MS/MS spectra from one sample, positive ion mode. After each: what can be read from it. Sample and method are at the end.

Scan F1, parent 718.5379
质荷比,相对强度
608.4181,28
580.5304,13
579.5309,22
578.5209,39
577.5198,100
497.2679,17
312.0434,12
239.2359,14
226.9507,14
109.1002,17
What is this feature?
[M+H]+ of PE 34:1, C39H76NO8P (rule-based lipid annotation). Retention time: 12.0 min.
Peaks:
- 580.5304: C36H70NO4+ loss of C3H7O4P
- 579.5309: C37H71O4+ loss of C2H6NO4P
- 577.5198: C37H69O4+ loss of C2H8NO4P
- 239.2359: C16H31O+
- 109.1002: C8H13+

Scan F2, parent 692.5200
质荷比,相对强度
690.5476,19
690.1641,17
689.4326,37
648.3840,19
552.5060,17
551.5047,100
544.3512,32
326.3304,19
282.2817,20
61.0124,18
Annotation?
Fragments are those of a phosphatidylethanolamine. Mass fits PE 32:0, C37H74NO8P, as [M+H]+. Retention time: 11.5 min.
Peaks:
- 551.5047: C35H67O4+ loss of C2H8NO4P

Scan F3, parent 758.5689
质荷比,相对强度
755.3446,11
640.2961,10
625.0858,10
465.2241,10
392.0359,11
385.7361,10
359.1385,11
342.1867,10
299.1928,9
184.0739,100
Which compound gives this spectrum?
[M+H]+ of PC 34:2, C42H80NO8P (rule-based lipid annotation). Retention time: 9.3 min.
Peaks:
- 359.1385: C20H24O4P+

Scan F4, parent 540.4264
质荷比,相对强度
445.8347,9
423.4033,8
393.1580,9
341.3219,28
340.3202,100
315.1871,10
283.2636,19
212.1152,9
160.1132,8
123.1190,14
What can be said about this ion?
The ion is C31H58NO6+. Estimated probability 0.93. Retention time: 7.8 min.
Peaks:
- 340.3202: C21H42NO2+
- 283.2636: C18H35O2+

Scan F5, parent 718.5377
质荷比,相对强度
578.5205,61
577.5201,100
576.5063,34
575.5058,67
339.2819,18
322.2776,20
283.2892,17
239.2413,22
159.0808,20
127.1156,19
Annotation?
PE 34:1, C39H76NO8P, [M+H]+; phosphatidylethanolamine by its class-specific fragments. Retention time: 6.3 min.
Peaks:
- 578.5205: C33H73NO4P+ loss of C6H4O4
- 577.5201: C37H69O4+ loss of C2H8NO4P
- 576.5063: C33H71NO4P+ loss of C6H6O4
- 575.5058: C37H67O4+ loss of C2H10NO4P
- 159.0808: C11H11O+

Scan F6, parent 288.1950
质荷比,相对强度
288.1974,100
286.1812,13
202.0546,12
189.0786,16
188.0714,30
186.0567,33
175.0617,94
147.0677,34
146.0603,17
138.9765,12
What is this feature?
The ion is C18H26NO2+. Class: Quinolines and derivatives. Estimated probability 0.97. Retention time: 11.0 min.
Peaks:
- 288.1974: precursor
- 188.0714: C11H10NO2+ loss of C7H16
- 146.0603: C9H8NO+ loss of C9H18O

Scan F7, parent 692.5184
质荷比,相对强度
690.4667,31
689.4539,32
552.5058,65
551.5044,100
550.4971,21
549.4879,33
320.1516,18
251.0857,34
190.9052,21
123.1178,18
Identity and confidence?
Level 3: PE 32:0 | C37H74NO8P | [M+H]+. Retention time: 10.5 min.
Peaks:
- 551.5044: C35H67O4+ loss of C2H8NO4P
- 550.4971: C31H69NO4P+ loss of C6H6O4
- 549.4879: C35H65O4+ loss of C2H10NO4P
- 123.1178: C9H15+

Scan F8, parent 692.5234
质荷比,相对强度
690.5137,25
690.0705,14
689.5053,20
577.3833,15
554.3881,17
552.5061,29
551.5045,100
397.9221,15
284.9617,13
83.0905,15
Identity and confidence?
[M+H]+ of PE 32:0, C37H74NO8P (rule-based lipid annotation). Retention time: 11.0 min.
Peaks:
- 577.3833: C30H58O8P+ loss of C7H17N
- 551.5045: C35H67O4+ loss of C2H8NO4P

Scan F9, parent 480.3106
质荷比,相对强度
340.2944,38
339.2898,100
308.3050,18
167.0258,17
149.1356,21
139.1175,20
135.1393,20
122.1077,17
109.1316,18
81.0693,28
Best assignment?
Lipid: LPE 18:1 (C23H46NO7P, [M+H]+). Retention time: 6.8 min.
Peaks:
- 339.2898: C21H39O3+ loss of C2H8NO4P
- 81.0693: C6H9+

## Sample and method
Species named by the depositors: Homo sapiens
Instrument: maXis
Preparation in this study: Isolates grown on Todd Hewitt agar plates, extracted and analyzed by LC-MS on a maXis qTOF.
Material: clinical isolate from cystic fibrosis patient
Medium: Todd Hewitt agar
Title: CF Strains Todd Hewitt Agar
Keywords: Cystic fibrosis, bacterial isolates
